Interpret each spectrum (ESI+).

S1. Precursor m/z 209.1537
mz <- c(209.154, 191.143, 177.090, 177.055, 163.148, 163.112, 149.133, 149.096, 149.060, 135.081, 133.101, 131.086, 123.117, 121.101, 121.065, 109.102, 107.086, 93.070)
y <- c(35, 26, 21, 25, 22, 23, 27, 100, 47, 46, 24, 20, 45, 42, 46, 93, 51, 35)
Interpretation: Ion formula C13H21O2+; adduct and structure open. (p = 1.00). Elutes at 6.3 min.
Assigned peaks: m/z 209.154 precursor | m/z 191.143 C13H19O+ | m/z 163.148 C12H19+ | m/z 163.112 C11H15O+ | m/z 149.133 C11H17+ | m/z 149.096 C10H13O+ | m/z 135.081 C9H11O+ | m/z 133.101 C10H13+ | m/z 131.086 C10H11+ | m/z 123.117 C9H15+ | m/z 121.101 C9H13+ | m/z 121.065 C8H9O+ | m/z 109.102 C8H13+ | m/z 107.086 C8H11+ | m/z 93.070 C7H9+

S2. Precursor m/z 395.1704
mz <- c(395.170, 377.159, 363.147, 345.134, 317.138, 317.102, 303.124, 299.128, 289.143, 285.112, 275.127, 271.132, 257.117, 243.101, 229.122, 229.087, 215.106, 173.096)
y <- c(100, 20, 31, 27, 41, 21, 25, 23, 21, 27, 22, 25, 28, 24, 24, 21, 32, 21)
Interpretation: Likely formula C20H26O8 ([M+H]+, ion C20H27O8+). (p = 0.96). Elutes at 6.3 min.
Assigned peaks: m/z 395.170 precursor | m/z 345.134 C19H21O6+ | m/z 317.138 C18H21O5+ | m/z 317.102 C17H17O6+ | m/z 303.124 C17H19O5+ | m/z 289.143 C17H21O4+ | m/z 285.112 C17H17O4+ | m/z 257.117 C16H17O3+ | m/z 243.101 C15H15O3+ | m/z 229.122 C15H17O2+ | m/z 229.087 C14H13O3+ | m/z 215.106 C14H15O2+ | m/z 173.096 C12H13O+

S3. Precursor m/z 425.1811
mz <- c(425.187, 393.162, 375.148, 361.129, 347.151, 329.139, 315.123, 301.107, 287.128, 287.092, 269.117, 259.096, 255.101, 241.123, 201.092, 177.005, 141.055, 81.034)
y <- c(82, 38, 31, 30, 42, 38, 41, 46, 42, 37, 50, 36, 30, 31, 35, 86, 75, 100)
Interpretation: Likely formula C21H28O9 ([M+H]+, ion C21H29O9+). (p = 0.92). Elutes at 6.3 min.
Assigned peaks: m/z 425.187 precursor | m/z 361.129 C19H21O7+ | m/z 329.139 C19H21O5+ | m/z 315.123 C18H19O5+ | m/z 287.128 C17H19O4+ | m/z 241.123 C16H17O2+ | m/z 201.092 C13H13O2+ | m/z 141.055 C7H9O3+ | m/z 81.034 C5H5O+

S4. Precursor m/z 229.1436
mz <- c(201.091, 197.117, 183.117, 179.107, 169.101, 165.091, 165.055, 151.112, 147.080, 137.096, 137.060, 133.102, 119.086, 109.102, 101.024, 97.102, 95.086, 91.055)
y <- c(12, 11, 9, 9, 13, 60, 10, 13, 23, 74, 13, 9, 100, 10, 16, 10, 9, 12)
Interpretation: Likely formula C12H20O4 ([M+H]+, ion C12H21O4+). (p = 0.94). Elutes at 6.3 min.
Assigned peaks: m/z 197.117 C11H17O3+ | m/z 179.107 C11H15O2+ | m/z 165.091 C10H13O2+ | m/z 151.112 C10H15O+ | m/z 147.080 C10H11O+ | m/z 137.096 C9H13O+ | m/z 133.102 C10H13+ | m/z 119.086 C9H11+ | m/z 109.102 C8H13+ | m/z 101.024 C4H5O3+ | m/z 97.102 C7H13+ | m/z 95.086 C7H11+ | m/z 91.055 C7H7+

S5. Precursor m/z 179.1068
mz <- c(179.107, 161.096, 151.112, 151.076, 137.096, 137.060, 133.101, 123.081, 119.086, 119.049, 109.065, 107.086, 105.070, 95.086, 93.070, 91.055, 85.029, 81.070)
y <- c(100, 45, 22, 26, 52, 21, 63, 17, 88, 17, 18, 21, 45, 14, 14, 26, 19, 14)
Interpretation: Ion formula C11H15O2+; adduct and structure open. (p = 1.00). Elutes at 6.4 min.
Assigned peaks: m/z 179.107 precursor | m/z 161.096 C11H13O+ | m/z 151.112 C10H15O+ | m/z 151.076 C9H11O2+ | m/z 137.096 C9H13O+ | m/z 137.060 C8H9O2+ | m/z 133.101 C10H13+ | m/z 123.081 C8H11O+ | m/z 119.086 C9H11+ | m/z 119.049 C8H7O+ | m/z 109.065 C7H9O+ | m/z 107.086 C8H11+ | m/z 105.070 C8H9+ | m/z 95.086 C7H11+ | m/z 93.070 C7H9+ | m/z 91.055 C7H7+ | m/z 85.029 C4H5O2+ | m/z 81.070 C6H9+

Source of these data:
Source given for the study: environmental samples
Study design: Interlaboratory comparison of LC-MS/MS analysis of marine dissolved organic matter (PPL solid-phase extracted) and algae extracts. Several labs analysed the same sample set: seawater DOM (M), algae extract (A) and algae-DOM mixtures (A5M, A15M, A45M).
Material: algae extract 45% in marine DOM
Method: laboratory 7
Extract: PPL solid-phase extraction
Data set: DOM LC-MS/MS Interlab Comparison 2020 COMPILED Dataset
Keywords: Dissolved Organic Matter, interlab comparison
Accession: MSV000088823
